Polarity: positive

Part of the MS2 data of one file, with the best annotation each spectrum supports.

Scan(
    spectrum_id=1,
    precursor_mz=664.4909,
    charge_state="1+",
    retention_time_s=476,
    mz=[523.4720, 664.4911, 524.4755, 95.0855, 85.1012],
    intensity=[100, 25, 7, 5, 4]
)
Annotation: Lipid: PE 30:0 (C35H70NO8P, [M+H]+). Only the total of carbons and double bonds is known.
Assigned peaks: 85.1012 = C6H13+; 95.0855 = C7H11+; 523.4720 = C33H63O4+ loss of C2H8NO4P; 664.4911 = precursor

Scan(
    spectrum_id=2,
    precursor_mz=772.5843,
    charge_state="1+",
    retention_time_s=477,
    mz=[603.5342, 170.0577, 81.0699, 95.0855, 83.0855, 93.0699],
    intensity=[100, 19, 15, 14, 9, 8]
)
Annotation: Ion C43H83NO8P+, likely [M+H]+ of C43H82NO8P; structure open.
Structure candidates for C43H82NO8P [M+H]+, most likely first: CCCCCCCCC=CCCCCCCCC(=O)OCC(COP(=O)(O)OCCN(C)C)OC(=O)CCCCCCCC=CCCCCCCCC 12%; other 88%
Assigned peaks: 81.0699 = C6H9+; 83.0855 = C6H11+; 93.0699 = C7H9+; 95.0855 = C7H11+; 170.0577 = C4H13NO4P+; 603.5342 = C39H71O4+ loss of C4H12NO4P

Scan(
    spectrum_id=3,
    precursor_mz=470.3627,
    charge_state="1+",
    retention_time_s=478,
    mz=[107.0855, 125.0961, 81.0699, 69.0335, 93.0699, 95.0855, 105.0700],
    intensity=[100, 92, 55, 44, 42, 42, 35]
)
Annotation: Ion formula C30H48NO3+; adduct and structure open.
Assigned peaks: 69.0335 = C4H5O+; 81.0699 = C6H9+; 93.0699 = C7H9+; 95.0855 = C7H11+; 105.0700 = C8H9+; 107.0855 = C8H11+; 125.0961 = C8H13O+

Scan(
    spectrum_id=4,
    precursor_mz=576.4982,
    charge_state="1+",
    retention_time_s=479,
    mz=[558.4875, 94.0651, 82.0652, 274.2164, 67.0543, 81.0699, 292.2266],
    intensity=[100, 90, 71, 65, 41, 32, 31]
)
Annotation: Best ion formula, uncertain: C36H66NO4+.
Assigned peaks: 67.0543 = C5H7+; 81.0699 = C6H9+; 82.0652 = C5H8N+; 94.0651 = C6H8N+; 274.2164 = C18H28NO+; 292.2266 = C18H30NO2+; 558.4875 = C36H64NO3+ loss of H2O

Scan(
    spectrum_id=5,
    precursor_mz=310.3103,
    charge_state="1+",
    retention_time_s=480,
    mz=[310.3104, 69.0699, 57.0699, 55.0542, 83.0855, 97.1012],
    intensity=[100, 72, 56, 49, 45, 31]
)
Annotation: Ion formula C20H40NO+; adduct and structure open.
Assigned peaks: 55.0542 = C4H7+; 57.0699 = C4H9+; 69.0699 = C5H9+; 83.0855 = C6H11+; 97.1012 = C7H13+; 310.3104 = precursor

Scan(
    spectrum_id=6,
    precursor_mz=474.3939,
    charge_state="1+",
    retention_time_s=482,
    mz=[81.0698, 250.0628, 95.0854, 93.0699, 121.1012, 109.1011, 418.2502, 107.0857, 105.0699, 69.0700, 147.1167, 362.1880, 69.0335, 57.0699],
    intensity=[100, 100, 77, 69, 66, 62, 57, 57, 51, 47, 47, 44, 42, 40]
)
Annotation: Ion formula C30H52NO3+; adduct and structure open.
Assigned peaks: 57.0699 = C4H9+; 69.0335 = C4H5O+; 69.0700 = C5H9+; 81.0698 = C6H9+; 93.0699 = C7H9+; 95.0854 = C7H11+; 105.0699 = C8H9+; 107.0857 = C8H11+; 109.1011 = C8H13+; 121.1012 = C9H13+; 147.1167 = C11H15+

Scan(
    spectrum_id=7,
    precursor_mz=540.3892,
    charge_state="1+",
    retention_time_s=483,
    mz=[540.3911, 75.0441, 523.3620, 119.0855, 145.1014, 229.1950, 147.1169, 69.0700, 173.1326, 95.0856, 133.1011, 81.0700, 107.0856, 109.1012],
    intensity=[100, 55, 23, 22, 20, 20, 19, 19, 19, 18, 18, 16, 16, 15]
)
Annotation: Best ion formula, uncertain: C30H54NO7+.
Assigned peaks: 69.0700 = C5H9+; 75.0441 = C3H7O2+; 81.0700 = C6H9+; 95.0856 = C7H11+; 107.0856 = C8H11+; 109.1012 = C8H13+; 119.0855 = C9H11+; 133.1011 = C10H13+; 145.1014 = C11H13+; 147.1169 = C11H15+; 173.1326 = C13H17+; 229.1950 = C17H25+; 523.3620 = C30H51O7+ loss of NH3; 540.3911 = precursor

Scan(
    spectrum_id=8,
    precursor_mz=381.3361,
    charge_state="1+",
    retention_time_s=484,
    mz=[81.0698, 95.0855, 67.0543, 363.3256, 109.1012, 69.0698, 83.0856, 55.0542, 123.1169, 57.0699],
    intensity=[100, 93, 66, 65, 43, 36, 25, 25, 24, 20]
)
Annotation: Ion formula C24H45O3+; adduct and structure open.
Assigned peaks: 55.0542 = C4H7+; 57.0699 = C4H9+; 67.0543 = C5H7+; 69.0698 = C5H9+; 81.0698 = C6H9+; 83.0856 = C6H11+; 95.0855 = C7H11+; 109.1012 = C8H13+; 123.1169 = C9H15+; 363.3256 = C24H43O2+ loss of H2O

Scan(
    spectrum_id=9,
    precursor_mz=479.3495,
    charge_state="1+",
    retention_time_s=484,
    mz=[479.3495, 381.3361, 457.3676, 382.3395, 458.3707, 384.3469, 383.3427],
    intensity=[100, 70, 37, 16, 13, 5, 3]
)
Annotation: Ion formula C30H48NaO3+; adduct and structure open. Another ion of the same compound would help confirm this.
Assigned peaks: 381.3361 = C24H45O3+ loss of C6H3Na; 479.3495 = precursor

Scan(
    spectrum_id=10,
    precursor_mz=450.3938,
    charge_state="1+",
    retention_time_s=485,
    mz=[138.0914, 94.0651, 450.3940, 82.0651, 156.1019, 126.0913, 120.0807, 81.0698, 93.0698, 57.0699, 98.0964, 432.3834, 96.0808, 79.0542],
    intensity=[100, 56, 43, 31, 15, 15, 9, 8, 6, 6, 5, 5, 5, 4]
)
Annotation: Ion formula C28H52NO3+; adduct and structure open. Another ion of the same compound would help confirm this.
Assigned peaks: 57.0699 = C4H9+; 79.0542 = C6H7+; 81.0698 = C6H9+; 82.0651 = C5H8N+; 93.0698 = C7H9+; 94.0651 = C6H8N+; 96.0808 = C6H10N+; 98.0964 = C6H12N+; 120.0807 = C8H10N+; 126.0913 = C7H12NO+; 138.0914 = C8H12NO+; 156.1019 = C8H14NO2+; 432.3834 = C28H50NO2+ loss of H2O; 450.3940 = precursor

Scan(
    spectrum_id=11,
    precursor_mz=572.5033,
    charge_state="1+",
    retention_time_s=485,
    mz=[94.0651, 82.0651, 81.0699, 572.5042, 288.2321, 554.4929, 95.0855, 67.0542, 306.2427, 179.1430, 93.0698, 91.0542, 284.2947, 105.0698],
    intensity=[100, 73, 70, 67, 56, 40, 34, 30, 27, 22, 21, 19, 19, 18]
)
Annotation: Best ion formula, uncertain: C37H66NO3+.
Assigned peaks: 67.0542 = C5H7+; 81.0699 = C6H9+; 82.0651 = C5H8N+; 91.0542 = C7H7+; 93.0698 = C7H9+; 94.0651 = C6H8N+; 95.0855 = C7H11+; 105.0698 = C8H9+; 179.1430 = C12H19O+; 284.2947 = C18H38NO+; 288.2321 = C19H30NO+; 306.2427 = C19H32NO2+; 554.4929 = C37H64NO2+ loss of H2O; 572.5042 = precursor

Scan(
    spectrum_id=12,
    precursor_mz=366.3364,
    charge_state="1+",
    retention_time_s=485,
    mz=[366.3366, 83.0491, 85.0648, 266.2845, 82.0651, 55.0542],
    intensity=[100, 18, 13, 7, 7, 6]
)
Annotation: Best ion formula, uncertain: C23H44NO2+.
Assigned peaks: 55.0542 = C4H7+; 82.0651 = C5H8N+; 83.0491 = C5H7O+; 85.0648 = C5H9O+; 266.2845 = C18H36N+ loss of C5H8O2; 366.3366 = precursor

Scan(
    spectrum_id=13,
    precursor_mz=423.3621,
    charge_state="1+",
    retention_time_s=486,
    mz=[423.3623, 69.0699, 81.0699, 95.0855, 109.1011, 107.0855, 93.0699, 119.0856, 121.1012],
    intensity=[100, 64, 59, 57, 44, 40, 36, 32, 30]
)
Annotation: Ion formula C30H47O+; adduct and structure open.
Assigned peaks: 69.0699 = C5H9+; 81.0699 = C6H9+; 93.0699 = C7H9+; 95.0855 = C7H11+; 107.0855 = C8H11+; 109.1011 = C8H13+; 119.0856 = C9H11+; 121.1012 = C9H13+; 423.3623 = precursor

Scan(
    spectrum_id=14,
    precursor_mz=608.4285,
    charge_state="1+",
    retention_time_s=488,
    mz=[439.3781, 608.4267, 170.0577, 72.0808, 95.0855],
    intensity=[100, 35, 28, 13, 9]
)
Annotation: Ion C31H63NO8P+, likely [M+H]+ of C31H62NO8P; structure open.
Structure candidates for C31H62NO8P [M+H]+, most likely first: CCCCCCCCCCCC(=O)OCC(COP(=O)(O)OCCN(C)C)OC(=O)CCCCCCCCCCC 30%; other 70%
Assigned peaks: 72.0808 = C4H10N+; 95.0855 = C7H11+; 170.0577 = C4H13NO4P+; 439.3781 = C27H51O4+ loss of C4H12NO4P; 608.4267 = precursor

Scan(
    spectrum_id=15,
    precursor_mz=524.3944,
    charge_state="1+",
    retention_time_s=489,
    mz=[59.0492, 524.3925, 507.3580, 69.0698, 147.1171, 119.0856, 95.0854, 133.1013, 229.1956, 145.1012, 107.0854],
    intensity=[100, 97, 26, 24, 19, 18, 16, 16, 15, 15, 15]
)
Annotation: Ion formula C30H54NO6+; adduct and structure open.
Assigned peaks: 59.0492 = C3H7O+; 69.0698 = C5H9+; 95.0854 = C7H11+; 107.0854 = C8H11+; 119.0856 = C9H11+; 133.1013 = C10H13+; 145.1012 = C11H13+; 147.1171 = C11H15+; 229.1956 = C17H25+; 524.3925 = precursor

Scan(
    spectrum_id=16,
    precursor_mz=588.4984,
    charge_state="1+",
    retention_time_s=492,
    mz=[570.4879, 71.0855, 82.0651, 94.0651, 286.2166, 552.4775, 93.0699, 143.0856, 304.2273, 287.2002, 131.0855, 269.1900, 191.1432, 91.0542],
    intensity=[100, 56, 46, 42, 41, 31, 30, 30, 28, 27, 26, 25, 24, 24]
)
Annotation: Best ion formula, uncertain: C37H66NO4+.
Assigned peaks: 71.0855 = C5H11+; 82.0651 = C5H8N+; 91.0542 = C7H7+; 93.0699 = C7H9+; 94.0651 = C6H8N+; 131.0855 = C10H11+; 143.0856 = C11H11+; 191.1432 = C13H19O+; 269.1900 = C19H25O+; 286.2166 = C19H28NO+; 287.2002 = C19H27O2+; 304.2273 = C19H30NO2+; 552.4775 = C37H62NO2+ loss of 2 H2O; 570.4879 = C37H64NO3+ loss of H2O

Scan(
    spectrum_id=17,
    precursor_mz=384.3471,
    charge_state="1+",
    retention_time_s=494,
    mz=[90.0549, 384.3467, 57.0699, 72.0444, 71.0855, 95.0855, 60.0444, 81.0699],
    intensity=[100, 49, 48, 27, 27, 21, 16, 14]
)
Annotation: Ion C23H46NO3+, likely [M+H]+ of C23H45NO3; structure open.
Assigned peaks: 57.0699 = C4H9+; 60.0444 = C2H6NO+; 71.0855 = C5H11+; 72.0444 = C3H6NO+; 81.0699 = C6H9+; 90.0549 = C3H8NO2+; 95.0855 = C7H11+; 384.3467 = precursor

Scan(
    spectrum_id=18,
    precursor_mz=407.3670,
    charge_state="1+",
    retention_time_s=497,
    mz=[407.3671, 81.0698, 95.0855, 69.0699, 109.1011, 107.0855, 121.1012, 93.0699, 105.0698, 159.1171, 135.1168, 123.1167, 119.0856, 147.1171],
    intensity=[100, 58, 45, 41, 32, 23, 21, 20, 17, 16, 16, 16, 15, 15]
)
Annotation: Ion formula C30H47+; adduct and structure open.
Assigned peaks: 69.0699 = C5H9+; 81.0698 = C6H9+; 93.0699 = C7H9+; 95.0855 = C7H11+; 105.0698 = C8H9+; 107.0855 = C8H11+; 109.1011 = C8H13+; 119.0856 = C9H11+; 121.1012 = C9H13+; 123.1167 = C9H15+; 135.1168 = C10H15+; 147.1171 = C11H15+; 159.1171 = C12H15+; 407.3671 = precursor

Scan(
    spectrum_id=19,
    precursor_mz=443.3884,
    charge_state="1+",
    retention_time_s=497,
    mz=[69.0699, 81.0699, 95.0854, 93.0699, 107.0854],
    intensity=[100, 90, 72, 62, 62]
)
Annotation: Ion formula C30H51O2+; adduct and structure open.
Assigned peaks: 69.0699 = C5H9+; 81.0699 = C6H9+; 93.0699 = C7H9+; 95.0854 = C7H11+; 107.0854 = C8H11+

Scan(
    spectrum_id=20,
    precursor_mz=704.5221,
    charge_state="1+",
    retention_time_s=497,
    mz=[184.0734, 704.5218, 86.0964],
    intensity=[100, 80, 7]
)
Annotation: Ion C38H75NO8P+, likely [M+H]+ of C38H74NO8P; structure open.
Assigned peaks: 86.0964 = C5H12N+; 184.0734 = C5H15NO4P+; 704.5218 = precursor

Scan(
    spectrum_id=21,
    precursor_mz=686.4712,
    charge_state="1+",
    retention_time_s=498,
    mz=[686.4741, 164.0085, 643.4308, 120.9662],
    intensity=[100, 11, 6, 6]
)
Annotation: Ion C35H70NNaO8P+, likely [M+Na]+ of C35H70NO8P; structure open.
Assigned peaks: 164.0085 = C2H8NNaO4P+; 643.4308 = C33H65NaO8P+ loss of C2H5N; 686.4741 = precursor

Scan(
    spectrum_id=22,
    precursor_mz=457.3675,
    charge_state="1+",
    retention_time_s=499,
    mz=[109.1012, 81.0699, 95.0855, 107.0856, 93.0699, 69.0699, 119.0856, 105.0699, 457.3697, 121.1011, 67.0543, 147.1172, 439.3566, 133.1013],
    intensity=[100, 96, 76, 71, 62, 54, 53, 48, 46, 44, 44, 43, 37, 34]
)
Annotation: Ion formula C30H49O3+; adduct and structure open.
Assigned peaks: 67.0543 = C5H7+; 69.0699 = C5H9+; 81.0699 = C6H9+; 93.0699 = C7H9+; 95.0855 = C7H11+; 105.0699 = C8H9+; 107.0856 = C8H11+; 109.1012 = C8H13+; 119.0856 = C9H11+; 121.1011 = C9H13+; 133.1013 = C10H13+; 147.1172 = C11H15+; 439.3566 = C30H47O2+ loss of H2O; 457.3697 = precursor

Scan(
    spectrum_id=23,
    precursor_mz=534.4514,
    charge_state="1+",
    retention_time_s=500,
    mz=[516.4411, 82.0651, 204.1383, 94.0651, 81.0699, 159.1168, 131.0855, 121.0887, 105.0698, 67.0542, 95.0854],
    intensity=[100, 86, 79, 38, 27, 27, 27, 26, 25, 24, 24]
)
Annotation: Best ion formula, uncertain: C33H60NO4+.
Assigned peaks: 67.0542 = C5H7+; 81.0699 = C6H9+; 82.0651 = C5H8N+; 94.0651 = C6H8N+; 95.0854 = C7H11+; 105.0698 = C8H9+; 121.0887 = C8H11N+•; 131.0855 = C10H11+; 159.1168 = C12H15+; 204.1383 = C13H18NO+; 516.4411 = C33H58NO3+ loss of H2O

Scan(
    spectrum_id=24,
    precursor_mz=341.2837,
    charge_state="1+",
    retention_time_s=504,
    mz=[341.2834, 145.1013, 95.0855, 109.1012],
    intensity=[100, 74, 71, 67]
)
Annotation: Ion formula C24H37O+; adduct and structure open.
Structure candidates, most likely first: CC1CCC2(C)C3CCC45C(=O)C=CCC4CCC5C3CCC2(C)C1 as [M+H]+ 7%; CC(=O)C1CCC2(C)C3=C(CCC12C)C1(C)CCC(O)C(C)(C)C1CC3 as [M+H-H2O]+ 3%; other 90%
Assigned peaks: 95.0855 = C7H11+; 109.1012 = C8H13+; 145.1013 = C11H13+ loss of C13H24O; 341.2834 = precursor

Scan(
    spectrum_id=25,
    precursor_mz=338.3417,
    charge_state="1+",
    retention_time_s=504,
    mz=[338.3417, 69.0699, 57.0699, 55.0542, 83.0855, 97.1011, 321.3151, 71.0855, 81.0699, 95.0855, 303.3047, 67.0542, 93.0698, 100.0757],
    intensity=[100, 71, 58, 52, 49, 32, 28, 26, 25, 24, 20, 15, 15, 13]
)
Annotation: [M+H]+ of FA 22:1 amide, C22H43NO; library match, given at the level the spectrum supports.
Assigned peaks: 55.0542 = C4H7+; 57.0699 = C4H9+; 67.0542 = C5H7+; 69.0699 = C5H9+; 71.0855 = C5H11+; 81.0699 = C6H9+; 83.0855 = C6H11+; 93.0698 = C7H9+; 95.0855 = C7H11+; 97.1011 = C7H13+; 100.0757 = C5H10NO+; 303.3047 = C22H39+ loss of H2O + NH3; 321.3151 = C22H41O+ loss of NH3; 338.3417 = precursor

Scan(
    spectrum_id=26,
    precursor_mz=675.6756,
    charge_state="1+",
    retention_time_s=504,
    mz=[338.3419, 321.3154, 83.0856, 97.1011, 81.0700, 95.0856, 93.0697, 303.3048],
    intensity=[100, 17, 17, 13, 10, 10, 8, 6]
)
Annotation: Ion formula C44H87N2O2+; adduct and structure open. Likely class: Fatty Acyls.
Assigned peaks: 81.0700 = C6H9+; 83.0856 = C6H11+; 93.0697 = C7H9+; 95.0856 = C7H11+; 97.1011 = C7H13+; 303.3048 = C22H39+; 321.3154 = C22H41O+; 338.3419 = C22H44NO+

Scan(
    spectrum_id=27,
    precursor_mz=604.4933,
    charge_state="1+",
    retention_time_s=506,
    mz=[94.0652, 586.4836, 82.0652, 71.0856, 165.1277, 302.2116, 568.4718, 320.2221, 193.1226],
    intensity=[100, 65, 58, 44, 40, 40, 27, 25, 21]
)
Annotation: Best ion formula, uncertain: C37H66NO5+.
Assigned peaks: 71.0856 = C5H11+; 82.0652 = C5H8N+; 94.0652 = C6H8N+; 165.1277 = C11H17O+; 193.1226 = C12H17O2+; 302.2116 = C19H28NO2+; 320.2221 = C19H30NO3+; 568.4718 = C37H62NO3+ loss of 2 H2O; 586.4836 = C37H64NO4+ loss of H2O

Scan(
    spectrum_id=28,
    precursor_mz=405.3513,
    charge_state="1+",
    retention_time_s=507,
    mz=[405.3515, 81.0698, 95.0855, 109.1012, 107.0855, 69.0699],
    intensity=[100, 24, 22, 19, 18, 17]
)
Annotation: Ion formula C30H45+; adduct and structure open.
Assigned peaks: 69.0699 = C5H9+; 81.0698 = C6H9+; 95.0855 = C7H11+; 107.0855 = C8H11+; 109.1012 = C8H13+; 405.3515 = precursor

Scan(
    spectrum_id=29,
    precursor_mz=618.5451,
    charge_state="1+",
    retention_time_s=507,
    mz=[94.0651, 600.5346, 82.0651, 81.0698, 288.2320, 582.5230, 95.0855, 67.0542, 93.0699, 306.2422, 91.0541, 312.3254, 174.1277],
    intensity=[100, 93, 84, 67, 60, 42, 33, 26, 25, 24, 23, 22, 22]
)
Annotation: Ion formula C39H72NO4+; adduct and structure open.
Assigned peaks: 67.0542 = C5H7+; 81.0698 = C6H9+; 82.0651 = C5H8N+; 91.0541 = C7H7+; 93.0699 = C7H9+; 94.0651 = C6H8N+; 95.0855 = C7H11+; 174.1277 = C12H16N+; 288.2320 = C19H30NO+; 306.2422 = C19H32NO2+; 312.3254 = C20H42NO+; 582.5230 = C39H68NO2+ loss of 2 H2O; 600.5346 = C39H70NO3+ loss of H2O

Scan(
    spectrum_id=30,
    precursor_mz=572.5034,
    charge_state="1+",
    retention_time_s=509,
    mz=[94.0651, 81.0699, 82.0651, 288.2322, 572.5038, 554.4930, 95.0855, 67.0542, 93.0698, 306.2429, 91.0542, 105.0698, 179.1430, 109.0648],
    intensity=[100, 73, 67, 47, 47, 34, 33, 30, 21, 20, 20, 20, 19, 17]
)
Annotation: Best ion formula, uncertain: C37H66NO3+.
Assigned peaks: 67.0542 = C5H7+; 81.0699 = C6H9+; 82.0651 = C5H8N+; 91.0542 = C7H7+; 93.0698 = C7H9+; 94.0651 = C6H8N+; 95.0855 = C7H11+; 105.0698 = C8H9+; 109.0648 = C7H9O+; 179.1430 = C12H19O+; 288.2322 = C19H30NO+; 306.2429 = C19H32NO2+; 554.4930 = C37H64NO2+ loss of H2O; 572.5038 = precursor

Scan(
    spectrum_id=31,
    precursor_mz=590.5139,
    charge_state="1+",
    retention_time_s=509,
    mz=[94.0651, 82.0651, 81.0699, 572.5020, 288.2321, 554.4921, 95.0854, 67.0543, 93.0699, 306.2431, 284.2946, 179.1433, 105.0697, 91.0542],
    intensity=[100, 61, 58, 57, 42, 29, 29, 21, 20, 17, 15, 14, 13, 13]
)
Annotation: Best ion formula, uncertain: C37H68NO4+.
Assigned peaks: 67.0543 = C5H7+; 81.0699 = C6H9+; 82.0651 = C5H8N+; 91.0542 = C7H7+; 93.0699 = C7H9+; 94.0651 = C6H8N+; 95.0854 = C7H11+; 105.0697 = C8H9+; 179.1433 = C12H19O+; 284.2946 = C18H38NO+; 288.2321 = C19H30NO+; 306.2431 = C19H32NO2+; 554.4921 = C37H64NO2+ loss of 2 H2O; 572.5020 = C37H66NO3+ loss of H2O

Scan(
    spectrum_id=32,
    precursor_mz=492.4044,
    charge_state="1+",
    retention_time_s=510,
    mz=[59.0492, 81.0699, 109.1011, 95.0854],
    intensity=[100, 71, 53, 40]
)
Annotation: Ion formula C30H54NO4+; adduct and structure open. Another ion of the same compound would help confirm this.
Assigned peaks: 59.0492 = C3H7O+; 81.0699 = C6H9+; 95.0854 = C7H11+; 109.1011 = C8H13+

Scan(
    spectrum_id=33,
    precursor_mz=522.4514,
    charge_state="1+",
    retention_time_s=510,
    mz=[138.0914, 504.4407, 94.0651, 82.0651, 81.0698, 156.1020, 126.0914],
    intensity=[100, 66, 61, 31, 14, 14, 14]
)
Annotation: Best ion formula, uncertain: C32H60NO4+.
Assigned peaks: 81.0698 = C6H9+; 82.0651 = C5H8N+; 94.0651 = C6H8N+; 126.0914 = C7H12NO+; 138.0914 = C8H12NO+; 156.1020 = C8H14NO2+; 504.4407 = C32H58NO3+ loss of H2O
